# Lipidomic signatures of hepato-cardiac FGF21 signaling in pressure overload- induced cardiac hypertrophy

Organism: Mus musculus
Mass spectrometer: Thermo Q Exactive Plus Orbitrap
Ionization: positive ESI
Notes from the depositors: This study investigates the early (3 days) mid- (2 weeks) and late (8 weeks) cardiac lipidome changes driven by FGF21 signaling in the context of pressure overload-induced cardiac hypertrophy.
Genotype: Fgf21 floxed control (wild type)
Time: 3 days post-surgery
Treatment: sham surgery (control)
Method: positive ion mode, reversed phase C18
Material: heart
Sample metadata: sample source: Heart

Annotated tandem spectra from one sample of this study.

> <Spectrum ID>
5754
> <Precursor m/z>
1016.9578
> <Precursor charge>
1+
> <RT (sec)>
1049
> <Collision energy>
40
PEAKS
(81.0705 315) = C6H9+;(83.0861 228) = C6H11+
(88.1126 215);(95.0859 375) = C7H11+
(633.5812 242) = C41H77O4+;(659.5961 290) = C43H79O4+
(661.6126 646) = C43H81O4+;(687.6266 479) = C45H83O4+
(689.6436 1000) = C45H85O4+;(717.6749 304) = C47H89O4+
Assignment: Ion formula C65H126NO6+; adduct and structure open. Likely class: Glycerolipids. (p = 0.99)

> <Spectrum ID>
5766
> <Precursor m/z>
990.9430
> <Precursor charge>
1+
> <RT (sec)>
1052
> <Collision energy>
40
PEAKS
(69.0705 297) = C5H9+;(81.0703 435) = C6H9+
(95.0859 621) = C7H11+;(605.5507 683) = C39H73O4+
(633.5818 568) = C41H77O4+;(661.6130 1000) = C43H81O4+
(663.6272 814) = C43H83O4+;(689.6415 687)
(691.6601 791) = C45H87O4+;(717.6722 425)
Assignment: Level 3: TG 60:1 | C63H120O6 | [M+NH4]+.

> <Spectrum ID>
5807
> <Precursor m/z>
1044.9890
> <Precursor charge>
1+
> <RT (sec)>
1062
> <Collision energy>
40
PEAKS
(81.0705 473) = C6H9+;(83.0861 226) = C6H11+
(95.0860 469) = C7H11+;(97.1016 188) = C7H13+
(659.5963 516) = C43H79O4+;(661.6125 201) = C43H81O4+
(687.6281 354) = C45H83O4+;(689.6440 616) = C45H85O4+
(717.6747 1000) = C47H89O4+;(745.7047 498) = C49H93O4+
Assignment: Ion formula probably C67H130NO6+.

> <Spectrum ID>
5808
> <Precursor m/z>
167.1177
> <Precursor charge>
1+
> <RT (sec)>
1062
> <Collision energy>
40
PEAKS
(84.9603 46);(97.0764 35)
(98.0605 275) = C5H8NO+ (loss of C4H7N);(107.0860 40) = C8H11+ (loss of CH4N2O)
(125.0710 1000) = C6H9N2O+ (loss of C3H6);(125.1069 31)
(138.1149 36);(139.1227 75) = C8H15N2+ (loss of CO)
(149.0231 120);(167.1176 265) = C9H15N2O+ (precursor)
Assignment: Ion formula C9H15N2O+; adduct and structure open. (p = 0.99)

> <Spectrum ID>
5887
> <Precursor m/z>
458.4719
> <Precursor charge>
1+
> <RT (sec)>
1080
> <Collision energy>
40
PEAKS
(58.0660 417) = C3H8N+;(59.0611 243)
(60.0816 97) = C3H10N+;(74.0969 83) = C4H12N+
(88.1125 806) = C5H14N+;(91.0547 460) = C7H7+
(102.1283 273) = C6H16N+;(212.2364 311)
(366.4092 329) = C25H52N+ (loss of C7H8);(458.4713 1000) = C32H60N+ (precursor)
Assignment: Likely formula C32H60N ([M]+, ion C32H60N+). Likely class: Benzene and substituted derivatives. (p = 0.91).
Chance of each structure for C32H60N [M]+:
- benzyl-didodecyl-methylazanium, CCCCCCCCCCCC[N+](C)(CCCCCCCCCCCC)Cc1ccccc1 0.30
- benzyl-dimethyl-tricosylazanium, CCCCCCCCCCCCCCCCCCCCCCC[N+](C)(C)Cc1ccccc1 0.15
- other 0.55

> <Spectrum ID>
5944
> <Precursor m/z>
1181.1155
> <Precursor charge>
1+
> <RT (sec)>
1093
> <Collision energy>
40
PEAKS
(83.0861 121) = C6H11+;(93.0703 134) = C7H9+
(95.0860 377) = C7H11+;(97.1016 89) = C7H13+
(109.1016 154) = C8H13+;(601.5180 594)
(629.5492 416);(853.7961 324) = C56H103NO4+•
(881.8268 591) = C58H107NO4+•;(883.8414 1000) = C58H109NO4+•
Assignment: Ion formula C77H146NO6+; adduct and structure open. (p = 0.92)

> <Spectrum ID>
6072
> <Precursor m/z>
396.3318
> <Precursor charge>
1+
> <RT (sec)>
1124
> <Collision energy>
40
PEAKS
(57.0706 345) = C4H9+;(60.0815 273)
(71.0863 204) = C5H11+;(85.1018 209) = C6H13+
(88.1124 596);(89.0602 915) = C4H9O2+
(102.1280 304);(133.0859 582) = C6H13O3+
(239.1483 1000) = C10H23O6+;(307.0440 219)
Assignment: Ion formula C20H46NO6+; adduct and structure open. Likely class: Organooxygen compounds. (p = 0.98)

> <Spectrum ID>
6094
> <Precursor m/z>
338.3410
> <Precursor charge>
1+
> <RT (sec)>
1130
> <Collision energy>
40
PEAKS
(55.0551 273) = C4H7+;(57.0707 283) = C4H9+
(67.0549 156) = C5H7+;(69.0705 462) = C5H9+
(81.0704 209) = C6H9+;(83.0860 280) = C6H11+
(97.1016 260) = C7H13+;(303.3040 165) = C22H39+ (loss of H2O + NH3)
(321.3143 226) = C22H41O+ (loss of NH3);(338.3407 1000) = C22H44NO+ (precursor)
Assignment: Lipid FA 22:1 amide (C22H43NO, [M+H]+); chains and positions are not fixed. (p = 0.94)

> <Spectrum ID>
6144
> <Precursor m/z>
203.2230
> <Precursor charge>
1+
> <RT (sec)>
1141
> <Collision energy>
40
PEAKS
(58.0660 118) = C3H8N+;(72.0815 61) = C4H10N+
(84.0814 293) = C5H10N+;(112.1123 1000)
(129.1386 774) = C7H17N2+ from *CCCCNCCCN;(203.2228 149) = C10H27N4+ (precursor)
Assignment: Neutral formula C10H26N4 ([M+H]+); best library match Spermine, SMILES C(CCCNCCCN)NCCCN. Compound class: Organonitrogen compounds.

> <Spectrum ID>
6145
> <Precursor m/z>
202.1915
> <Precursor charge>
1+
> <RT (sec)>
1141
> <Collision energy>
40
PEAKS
(58.0660 148) = C3H8N+;(70.0658 47) = C4H8N+
(72.0815 153) = C4H10N+;(84.0814 1000) = C5H10N+
(89.1079 61) = C4H13N2+;(112.1123 428) = C7H14N+ (loss of C3H10N2O)
(115.1232 113) = C6H15N2+ (loss of C4H9NO);(128.1070 381) = C7H14NO+ (loss of C3H10N2)
(129.1386 218) = C7H17N2+ (loss of C3H7NO);(184.1801 80)
Assignment: Ion formula C10H24N3O+; adduct and structure open. (p = 1.00)

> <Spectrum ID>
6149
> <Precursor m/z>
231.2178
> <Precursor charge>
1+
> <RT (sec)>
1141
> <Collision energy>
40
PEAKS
(58.0660 139) = C3H8N+;(72.0815 177) = C4H10N+
(84.0813 328) = C5H10N+;(85.0766 138) = C4H9N2+
(86.0606 565) = C4H8NO+;(112.1123 1000) = C7H14N+
(129.1386 818) = C7H17N2+;(157.1333 445) = C8H17N2O+ (loss of C3H10N2)
(213.2069 452) = C11H25N4+ (loss of H2O);(231.2173 263) = C11H27N4O+ (precursor)
Assignment: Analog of N1-acetylspermine (CC(=O)NCCCNCCCCNCCCN); mass difference -14.0157, -CH2. That gives C11H26N4O ([M+H]+). Likely change: one CH2 fewer (demethylated form or lower homolog). The link is tentative.

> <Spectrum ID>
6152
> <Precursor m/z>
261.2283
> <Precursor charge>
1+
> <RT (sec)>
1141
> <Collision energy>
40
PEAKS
(58.0660 131) = C3H8N+;(72.0814 123) = C4H10N+
(84.0813 418) = C5H10N+;(88.0398 329) = C3H6NO2+
(112.1123 1000) = C7H14N+;(116.0707 735) = C5H10NO2+
(129.1386 653) = C7H17N2+;(187.0535 46)
(187.1438 788) = C9H19N2O2+ (loss of C3H10N2);(261.2279 760) = C12H29N4O2+ (precursor)
Assignment: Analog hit: N1-acetylspermine | CC(=O)NCCCNCCCCNCCCN | [M+H]+ | delta +15.9949 | +O. So [M+H]+ of C12H28N4O2. Most simply an extra oxygen (hydroxylated or oxidized form), position undetermined. The scaffold is a hypothesis.

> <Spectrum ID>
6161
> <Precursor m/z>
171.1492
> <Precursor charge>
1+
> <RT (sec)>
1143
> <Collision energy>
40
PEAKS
(55.0551 114) = C4H7+;(72.0451 355) = C3H6NO+ (loss of C6H13N)
(72.0815 159) = C4H10N+ (loss of C5H9NO);(83.0862 70) = C6H11+ (loss of C3H8N2O)
(89.0714 285) = C3H9N2O+ (loss of C6H10);(100.1124 1000) = C6H14N+ (loss of C3H5NO)
(111.0807 22);(111.0918 59) = C6H11N2+ (loss of C3H8O)
(128.1433 43) = C8H18N+ (loss of HNCO);(171.1490 468) = C9H19N2O+ (precursor)
Assignment: Likely formula C9H18N2O ([M+H]+, ion C9H19N2O+). (p = 0.92).
Chance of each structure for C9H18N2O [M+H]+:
- 3-amino-N-cyclohexylpropanamide, NCCC(=O)NC1CCCCC1 0.04
- 1-Cyclohexyl-3-ethylurea, CCNC(=O)NC1CCCCC1 0.04
- 2-amino-N-cyclohexylpropanamide, CC(N)C(=O)NC1CCCCC1 0.03
- other 0.89

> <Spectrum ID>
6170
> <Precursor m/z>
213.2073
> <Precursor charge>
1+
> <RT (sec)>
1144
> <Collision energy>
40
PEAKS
(58.0658 106) = C3H8N+;(84.0811 378) = C5H10N+
(85.0764 473) = C4H9N2+;(88.0762 283)
(88.1126 806) = C5H14N+;(107.0856 128) = C8H11+
(112.1123 1000) = C7H14N+;(129.1384 725) = C7H17N2+ (loss of C4H8N2)
(159.8021 111);(213.2073 316) = C11H25N4+ (precursor)
Assignment: Ion formula C11H25N4+; adduct and structure open. (p = 0.93)

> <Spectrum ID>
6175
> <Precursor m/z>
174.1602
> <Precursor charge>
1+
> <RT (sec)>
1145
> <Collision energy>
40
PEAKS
(58.0660 115) = C3H8N+;(72.0814 1000) = C4H10N+
(84.0815 63) = C5H10N+ (loss of C3H10N2O);(86.0607 247) = C4H8NO+ (loss of C4H12N2)
(100.0760 73) = C5H10NO+ (loss of C3H10N2);(100.1124 74)
(112.1125 98) = C7H14N+ (loss of CH6N2O);(156.1492 194)
(157.1335 293) = C8H17N2O+ (loss of NH3);(174.1606 158) = C8H20N3O+ (precursor)
Assignment: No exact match. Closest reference: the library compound, CCCC(=O)NCCCCNCCCN ([M+H]+ 216.2070), shifted by -42.0470 (-C3H6). Formula C8H19N3O, [M+H]+. The formula is firmer than the structure.

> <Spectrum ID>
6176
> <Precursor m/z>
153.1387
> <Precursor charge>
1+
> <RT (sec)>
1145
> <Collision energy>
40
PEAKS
(93.0703 34) = C7H9+ (loss of C2H8N2);(96.0685 31)
(98.0966 47) = C6H12N+ (loss of C3H5N);(107.0854 31) = C8H11+ (loss of CH6N2)
(110.0839 37);(111.0806 66)
(125.0791 53);(125.1071 73) = C7H13N2+ (loss of C2H4)
(135.0997 31);(153.1383 1000) = C9H17N2+ (precursor)
Assignment: Ion formula C9H17N2+; adduct and structure open. (p = 0.98)

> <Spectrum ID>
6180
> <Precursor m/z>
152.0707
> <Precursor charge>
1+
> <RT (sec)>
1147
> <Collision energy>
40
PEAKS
(79.0547 65) = C6H7+ (loss of C2H3NO2);(91.0548 108) = C7H7+ (loss of CH3NO2)
(106.0656 136) = C7H8N+ (loss of CH2O2);(108.0808 50) = C7H10N+ (loss of CO2)
(110.0601 53) = C6H8NO+ (loss of C2H2O);(124.0757 998) = C7H10NO+ (loss of CO)
(134.0600 22);(134.0963 236)
(142.0432 21);(152.0704 1000) = C8H10NO2+ (precursor)
Assignment: Likely formula C8H9NO2 ([M+H]+, ion C8H10NO2+). Likely class: Pyridines and derivatives. (p = 0.94)

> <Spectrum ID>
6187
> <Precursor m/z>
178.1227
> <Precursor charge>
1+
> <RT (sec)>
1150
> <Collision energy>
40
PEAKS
(58.0659 149) = C3H8N+;(73.0291 41)
(88.0221 395);(91.0547 276) = C7H7+ (loss of C4H9NO)
(119.0492 421) = C8H7O+ (loss of C3H9N);(121.0892 86) = C8H11N+•
(133.0643 77) = C9H9O+ (loss of C2H7N);(149.1196 43) = C10H15N+•
(160.1117 41) = C11H14N+ (loss of H2O);(178.1222 1000) = C11H16NO+ (precursor)
Assignment: Ion formula C11H16NO+; adduct and structure open. (p = 1.00).
Chance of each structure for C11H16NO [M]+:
- trimethyl(phenacyl)azanium, C[N+](C)(C)CC(=O)c1ccccc1 0.52
- other 0.48

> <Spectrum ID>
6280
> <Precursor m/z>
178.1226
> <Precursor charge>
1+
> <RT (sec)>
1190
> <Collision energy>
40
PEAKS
(58.0659 172) = C3H8N+;(73.0290 90)
(88.0219 353);(91.0547 298) = C7H7+ (loss of C4H9NO)
(119.0491 409) = C8H7O+ (loss of C3H9N);(121.0888 64) = C8H11N+•
(132.1016 73);(149.1197 90) = C10H15N+•
(163.1350 86);(178.1220 1000) = C11H16NO+ (precursor)
Assignment: Ion formula C11H16NO+; adduct and structure open. (p = 1.00).
Chance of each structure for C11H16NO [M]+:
- trimethyl(phenacyl)azanium, C[N+](C)(C)CC(=O)c1ccccc1 0.35
- trimethyl-(2-oxo-1-phenylethyl)azanium, C[N+](C)(C)C(C=O)c1ccccc1 0.06
- (4-formylphenyl)methyl-trimethylazanium, C[N+](C)(C)Cc1ccc(C=O)cc1 0.05
- other 0.54
